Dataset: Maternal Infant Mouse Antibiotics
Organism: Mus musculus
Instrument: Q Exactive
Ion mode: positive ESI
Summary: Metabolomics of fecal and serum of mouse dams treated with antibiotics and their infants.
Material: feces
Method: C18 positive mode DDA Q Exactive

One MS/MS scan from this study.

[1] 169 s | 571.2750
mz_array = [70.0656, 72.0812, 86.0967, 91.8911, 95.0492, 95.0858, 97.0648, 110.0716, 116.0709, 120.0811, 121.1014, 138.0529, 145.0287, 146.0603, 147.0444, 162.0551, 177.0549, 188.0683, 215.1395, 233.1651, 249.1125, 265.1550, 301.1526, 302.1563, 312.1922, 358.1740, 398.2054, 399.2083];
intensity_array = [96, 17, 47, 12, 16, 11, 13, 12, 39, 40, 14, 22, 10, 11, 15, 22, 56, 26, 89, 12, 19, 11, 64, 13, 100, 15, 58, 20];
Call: C27H40N4NaO8+; most likely C27H40N4O8 as [M+Na]+. No structure assigned. Class: Carboxylic acids and derivatives. This ion alone may not settle the call.
Peak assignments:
398.2054 = C20H29N3NaO4+ (C7H11NO4 lost)
358.1740 = C17H25N3NaO4+
312.1922 = C15H26N3O4+
301.1526 = C15H22N2NaO3+
265.1550 = C14H21N2O3+
249.1125 = C14H17O4+
233.1651 = C14H21N2O+
215.1395 = C10H19N2O3+
188.0683 = C9H11NNaO2+
177.0549 = C10H9O3+
162.0551 = C9H8NO2+
147.0444 = C9H7O2+
146.0603 = C9H8NO+
145.0287 = C9H5O2+
138.0529 = C5H9NNaO2+
121.1014 = C9H13+
120.0811 = C8H10N+
116.0709 = C5H10NO2+
110.0716 = C5H8N3+
97.0648 = C6H9O+
95.0858 = C7H11+
95.0492 = C6H7O+
86.0967 = C5H12N+
72.0812 = C4H10N+
70.0656 = C4H8N+
